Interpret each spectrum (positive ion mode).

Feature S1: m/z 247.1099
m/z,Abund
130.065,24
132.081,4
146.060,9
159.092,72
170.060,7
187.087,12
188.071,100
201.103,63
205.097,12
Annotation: C13H14N2O3, seen as [M+H]+. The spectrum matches N-Acetyltryptophan, CC(=O)NC(Cc1c[nH]c2ccccc12)C(=O)O (MSI level 2). Compound class: Organic acids and derivatives / Carboxylic acids and derivatives. Eluted at 1142 s.
Peak formulas, by exact mass: 130.065 C9H8N+ indolylmethyl (quinolinium) | 132.081 C9H10N+ from *Cc1c[nH]c2ccccc12 | 146.060 C9H8NO+ | 159.092 C10H11N2+ tryptophan immonium | 170.060 C11H8NO+ | 187.087 C11H11N2O+ | 188.071 C11H10NO2+ from *C(Cc1c[nH]c2ccccc12)C(=O)O | 201.103 C12H13N2O+ | 205.097 C11H13N2O2+

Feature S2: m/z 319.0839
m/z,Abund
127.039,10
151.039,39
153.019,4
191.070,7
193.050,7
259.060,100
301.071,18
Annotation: [M+H]+, C16H14O7, Cc1cc(O)cc2c1C(=O)CC(O)(Cc1cc(=O)cc(O)o1)O2, Octoketide 4b [level 2] Stereochemistry is not determined. Compound class: Benzopyrans. Eluted at 1378 s.
Peak formulas, by exact mass: 127.039 C6H7O3+ from *Cc1cc(=O)cc(O)o1 | 151.039 C8H7O3+ | 153.019 C7H5O4+ | 191.070 C11H11O3+ | 193.050 C10H9O4+ from *C1(O)CC(=O)c2c(C)cc(O)cc2O1 | 259.060 C14H11O5+ | 301.071 C16H13O6+

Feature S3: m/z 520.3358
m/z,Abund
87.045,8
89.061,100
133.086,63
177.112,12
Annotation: Level 2: undecaethylene glycol | C22H46O12 | [M+NH4]+ | O(CCOCCO)CCOCCOCCOCCOCCOCCOCCOCCOCCO. Class: Organooxygen compounds. Eluted at 1433 s.
Peak formulas, by exact mass: 87.045 C4H7O2+ | 89.061 C4H9O2+ from *CCOCCO | 133.086 C6H13O3+ from *CCOCCOCCO | 177.112 C8H17O4+ from *CCOCCOCCOCCO

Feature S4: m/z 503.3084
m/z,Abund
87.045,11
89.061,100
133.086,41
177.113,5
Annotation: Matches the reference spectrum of undecaethylene glycol. Formula C22H46O12, ion [M+H]+, structure OCCOCCOCCOCCOCCOCCOCCOCCOCCOCCOCCO. Belongs to Organic oxygen compounds / Organooxygen compounds. Eluted at 1445 s.
Peak formulas, by exact mass: 87.045 C4H7O2+ | 89.061 C4H9O2+ from *CCOCCO | 133.086 C6H13O3+ from *CCOCCOCCO | 177.113 C8H17O4+ from *CCOCCOCCOCCO

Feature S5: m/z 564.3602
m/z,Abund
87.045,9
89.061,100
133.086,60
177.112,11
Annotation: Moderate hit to dodecaethylene glycol, O(CCOCCO)CCOCCOCCOCCOCCOCCOCCOCCOCCOCCO; C24H50O13 as [M+NH4]+. The formula is firmer than the structure. Belongs to Organic oxygen compounds / Organooxygen compounds. Eluted at 1554 s.
Peak formulas, by exact mass: 87.045 C4H7O2+ | 89.061 C4H9O2+ | 133.086 C6H13O3+ | 177.112 C8H17O4+

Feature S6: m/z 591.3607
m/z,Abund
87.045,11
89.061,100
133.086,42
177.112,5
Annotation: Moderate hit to HO-PEG13-OH, OCCOCCOCCOCCOCCOCCOCCOCCOCCOCCOCCOCCOCCO; C26H54O14 as [M+H]+. The formula is firmer than the structure. Eluted at 1647 s.
Peak formulas, by exact mass: 87.045 C4H7O2+ | 89.061 C4H9O2+ | 133.086 C6H13O3+ | 177.112 C8H17O4+

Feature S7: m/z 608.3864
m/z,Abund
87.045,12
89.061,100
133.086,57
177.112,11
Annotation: Tentative: HO-PEG13-OH (C26H54O14, [M+NH4]+), OCCOCCOCCOCCOCCOCCOCCOCCOCCOCCOCCOCCOCCO, or a close isomer. Eluted at 1648 s.
Peak formulas, by exact mass: 87.045 C4H7O2+ | 89.061 C4H9O2+ | 133.086 C6H13O3+ | 177.112 C8H17O4+

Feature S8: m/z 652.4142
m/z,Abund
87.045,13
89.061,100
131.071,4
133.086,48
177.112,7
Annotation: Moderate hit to HO-PEG14-OH, C(COCCOCCOCCOCCOCCOCCOCCOCCOCCO)OCCOCCOCCOCCO; C28H58O15 as [M+NH4]+. The formula is firmer than the structure. Eluted at 1740 s.
Peak formulas, by exact mass: 87.045 C4H7O2+ | 89.061 C4H9O2+ | 131.071 C6H11O3+ | 133.086 C6H13O3+ | 177.112 C8H17O4+

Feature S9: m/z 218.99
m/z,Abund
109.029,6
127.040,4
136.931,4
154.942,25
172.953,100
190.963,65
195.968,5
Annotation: Unknown. Eluted at 1880 s.

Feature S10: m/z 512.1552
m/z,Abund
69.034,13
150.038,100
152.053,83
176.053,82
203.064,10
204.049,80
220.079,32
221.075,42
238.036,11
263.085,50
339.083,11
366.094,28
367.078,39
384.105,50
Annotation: Not annotated. Eluted at 2096 s.

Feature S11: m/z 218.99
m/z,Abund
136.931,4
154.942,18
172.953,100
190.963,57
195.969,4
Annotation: No annotation. Eluted at 2153 s.

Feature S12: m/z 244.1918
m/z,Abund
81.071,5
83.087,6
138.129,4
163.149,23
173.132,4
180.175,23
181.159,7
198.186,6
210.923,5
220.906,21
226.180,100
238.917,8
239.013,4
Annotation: Level 3: C13H25NO3 | [M+H]+ | N-Undecanoylglycine or isomer | CCCCCCCCCCC(=O)NCC(=O)O Branching and double-bond position are not determined by this spectrum. Compound class: Carboxylic acids and derivatives. Eluted at 2676 s.
Peak formulas, by exact mass: 81.071 C6H9+ | 83.087 C6H11+ | 163.149 C12H19+ | 173.132 C13H17+ | 180.175 C12H22N+ | 181.159 C12H21O+ | 198.186 C12H24NO+ | 226.180 C13H24NO2+

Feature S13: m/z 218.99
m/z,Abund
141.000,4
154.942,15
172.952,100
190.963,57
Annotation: Unassigned. Eluted at 3301 s.

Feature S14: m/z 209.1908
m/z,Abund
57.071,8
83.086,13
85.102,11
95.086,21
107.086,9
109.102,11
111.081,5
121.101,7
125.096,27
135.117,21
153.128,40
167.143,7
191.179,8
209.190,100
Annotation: C14H26O2, seen as [M+H-H2O]+. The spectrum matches 2,4,7,9-Tetramethyl-5-decyne-4,7-diol, CC(C)CC(C)(O)C#CC(C)(O)CC(C)C (MSI level 2). (Organooxygen compounds). Eluted at 3525 s.
Peak formulas, by exact mass: 57.071 C4H9+ from *CC(C)C | 83.086 C6H11+ | 85.102 C6H13+ | 95.086 C7H11+ | 107.086 C8H11+ | 109.102 C8H13+ | 111.081 C7H11O+ | 121.101 C9H13+ | 125.096 C8H13O+ from *C#CC(C)(O)CC(C)C | 135.117 C10H15+ | 153.128 C10H17O+ | 167.143 C11H19O+ | 191.179 C14H23+ | 209.190 C14H25O+ precursor

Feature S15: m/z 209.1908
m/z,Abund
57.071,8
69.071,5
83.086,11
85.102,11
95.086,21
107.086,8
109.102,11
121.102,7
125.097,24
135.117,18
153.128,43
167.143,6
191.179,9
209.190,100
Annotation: [M+H-H2O]+, C14H26O2, CC(C)CC(C)(O)C#CC(C)(O)CC(C)C, 2,4,7,9-Tetramethyl-5-decyne-4,7-diol [level 2]. Class: Organic oxygen compounds / Organooxygen compounds. Eluted at 3574 s.
Peak formulas, by exact mass: 57.071 C4H9+ from *CC(C)C | 69.071 C5H9+ | 83.086 C6H11+ | 85.102 C6H13+ | 95.086 C7H11+ | 107.086 C8H11+ | 109.102 C8H13+ | 121.102 C9H13+ | 125.097 C8H13O+ from *C#CC(C)(O)CC(C)C | 135.117 C10H15+ | 153.128 C10H17O+ | 167.143 C11H19O+ | 191.179 C14H23+ | 209.190 C14H25O+ precursor

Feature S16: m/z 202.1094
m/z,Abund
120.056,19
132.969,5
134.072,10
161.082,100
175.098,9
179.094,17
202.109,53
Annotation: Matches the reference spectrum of Zeatin. Formula C10H13N5O, ion [M+H-H2O]+, structure CC(=CCNc1ncnc2[nH]cnc12)CO. Compound class: Organoheterocyclic compounds / Imidazopyrimidines. Eluted at 4622 s.
Peak formulas, by exact mass: 120.056 C6H6N3+ | 134.072 C7H8N3+ | 161.082 C8H9N4+ | 202.109 C10H12N5+ precursor

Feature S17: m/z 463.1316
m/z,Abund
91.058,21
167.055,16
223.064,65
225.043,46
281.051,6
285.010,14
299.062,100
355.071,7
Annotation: Level 2: C23H25F3N2O5S | [M+H-2H2O]+ | CC1CN(c2ccc(OC(F)(F)F)cc2)CC(C)N1S(=O)(=O)c1cccc2c1CC(C(=O)O)C2. Eluted at 4704 s.
Peak formulas, by exact mass: 91.058 C4H11S+ | 167.055 C6H12FO2S+

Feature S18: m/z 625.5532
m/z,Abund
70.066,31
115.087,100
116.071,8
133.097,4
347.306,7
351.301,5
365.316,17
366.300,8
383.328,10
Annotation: Lipid NAOrn with 2 chains, 32:0 in total (C37H72N2O5, [M+H]+), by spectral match. Eluted at 4725 s.
Peak formulas, by exact mass: 70.066 C4H8N+ | 115.087 C5H11N2O+ | 116.071 C5H10NO2+ | 133.097 C5H13N2O2+ | 365.316 C22H41N2O2+ | 366.300 C22H40NO3+ | 383.328 C22H43N2O3+

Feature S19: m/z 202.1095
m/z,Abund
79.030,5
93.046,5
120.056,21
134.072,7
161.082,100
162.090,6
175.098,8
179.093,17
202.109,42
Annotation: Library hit: Zeatin; C10H13N5O; [M+H-H2O]+; CC(=CCNc1ncnc2[nH]cnc12)CO. Class: Organoheterocyclic compounds > Imidazopyrimidines. Eluted at 4779 s.
Peak formulas, by exact mass: 79.030 C4H3N2+ | 120.056 C6H6N3+ | 134.072 C7H8N3+ | 161.082 C8H9N4+ | 202.109 C10H12N5+ precursor

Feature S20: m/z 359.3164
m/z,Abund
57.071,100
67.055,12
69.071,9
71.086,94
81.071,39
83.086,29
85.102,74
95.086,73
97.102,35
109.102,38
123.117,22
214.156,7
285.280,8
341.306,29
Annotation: C21H42O4, seen as [M+H]+: MG 18:0. Class: monoacylglycerol. Eluted at 4841 s.
Peak formulas, by exact mass: 57.071 C4H9+ | 67.055 C5H7+ | 69.071 C5H9+ | 71.086 C5H11+ | 81.071 C6H9+ | 83.086 C6H11+ | 85.102 C6H13+ | 95.086 C7H11+ | 97.102 C7H13+ | 109.102 C8H13+ | 123.117 C9H15+ | 341.306 C21H41O3+

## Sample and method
Source: Streptomyces coelicolor
Acquired on: Diones UltiMate 3000
Preparation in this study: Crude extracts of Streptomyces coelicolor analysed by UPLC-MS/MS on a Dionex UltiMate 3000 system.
Study: Streptomyces data August 2019
